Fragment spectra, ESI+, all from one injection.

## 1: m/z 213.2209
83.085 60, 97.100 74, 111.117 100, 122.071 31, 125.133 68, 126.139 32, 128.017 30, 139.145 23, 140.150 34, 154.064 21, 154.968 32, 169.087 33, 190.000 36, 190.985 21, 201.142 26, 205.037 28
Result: Composition C14H29O+; not identified further. It comes off at 5.8 min.
Peaks:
83.085 C6H11+
97.100 C7H13+
111.117 C8H15+
125.133 C9H17+

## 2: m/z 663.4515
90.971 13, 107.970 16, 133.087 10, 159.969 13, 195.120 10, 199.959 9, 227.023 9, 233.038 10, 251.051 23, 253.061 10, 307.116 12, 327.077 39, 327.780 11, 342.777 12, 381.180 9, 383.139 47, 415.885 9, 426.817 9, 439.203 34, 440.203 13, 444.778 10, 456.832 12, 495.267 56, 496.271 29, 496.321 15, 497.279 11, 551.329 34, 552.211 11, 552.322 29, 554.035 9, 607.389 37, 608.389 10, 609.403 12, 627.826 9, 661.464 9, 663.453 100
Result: Composition C42H64O4P+; not identified further. It comes off at 9.2 min.
Structure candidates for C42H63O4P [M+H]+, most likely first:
19% Tris(2,4-di-tert-butylphenyl)phosphate, CC(C)(C)c1ccc(OP(=O)(Oc2ccc(C(C)(C)C)cc2C(C)(C)C)Oc2ccc(C(C)(C)C)cc2C(C)(C)C)c(C(C)(C)C)c1
4% tris(2,6-ditert-butylphenyl) phosphate, CC(C)(C)c1cccc(C(C)(C)C)c1OP(=O)(Oc1c(C(C)(C)C)cccc1C(C)(C)C)Oc1c(C(C)(C)C)cccc1C(C)(C)C
77% something else
Peaks:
253.061 C12H14O4P+
327.077 C18H16O4P+
383.139 C22H24O4P+
439.203 C26H32O4P+
495.267 C30H40O4P+
497.279 C30H42O4P+
551.329 C34H48O4P+
607.389 C38H56O4P+
609.403 C38H58O4P+
663.453 precursor

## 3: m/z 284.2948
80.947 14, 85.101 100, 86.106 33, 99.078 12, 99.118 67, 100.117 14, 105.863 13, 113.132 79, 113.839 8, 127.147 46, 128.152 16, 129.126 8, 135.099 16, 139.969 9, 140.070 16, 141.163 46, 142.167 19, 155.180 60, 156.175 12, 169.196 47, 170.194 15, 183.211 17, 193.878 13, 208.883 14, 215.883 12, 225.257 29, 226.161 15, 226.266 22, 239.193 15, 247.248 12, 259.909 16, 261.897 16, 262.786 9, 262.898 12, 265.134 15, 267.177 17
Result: Composition C18H38NO+; not identified further. It comes off at 8.3 min.
Peaks:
85.101 C6H13+
113.132 C8H17+
127.147 C9H19+
129.126 C8H17O+
141.163 C10H21+
155.180 C11H23+
156.175 C10H22N+
169.196 C12H25+
183.211 C13H27+
225.257 C16H33+

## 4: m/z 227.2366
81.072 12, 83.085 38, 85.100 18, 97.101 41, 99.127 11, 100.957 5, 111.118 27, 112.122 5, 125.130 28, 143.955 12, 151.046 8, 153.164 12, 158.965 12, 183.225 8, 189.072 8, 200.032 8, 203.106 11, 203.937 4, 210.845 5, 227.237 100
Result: Composition C15H31O+; not identified further. It comes off at 6.8 min.
Peaks:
83.085 C6H11+
85.100 C6H13+
97.101 C7H13+
111.118 C8H15+
153.164 C11H21+
227.237 precursor

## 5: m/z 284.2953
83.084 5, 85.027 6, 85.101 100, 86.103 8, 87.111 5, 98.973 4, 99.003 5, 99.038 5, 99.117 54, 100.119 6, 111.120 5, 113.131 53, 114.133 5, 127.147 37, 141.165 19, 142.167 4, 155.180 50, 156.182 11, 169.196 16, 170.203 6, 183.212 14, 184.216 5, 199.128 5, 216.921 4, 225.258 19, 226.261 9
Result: Composition C18H38NO+; not identified further. It comes off at 8.3 min.
Peaks:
83.084 C6H11+
85.101 C6H13+
99.117 C7H15+
113.131 C8H17+
127.147 C9H19+
155.180 C11H23+
169.196 C12H25+
183.212 C13H27+
225.258 C16H33+

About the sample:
Study organism: Homo sapiens
Acquired on: maXis
Run details: material: personal beauty product; method: UPLC-Q-TOF maXis positive mode
Title: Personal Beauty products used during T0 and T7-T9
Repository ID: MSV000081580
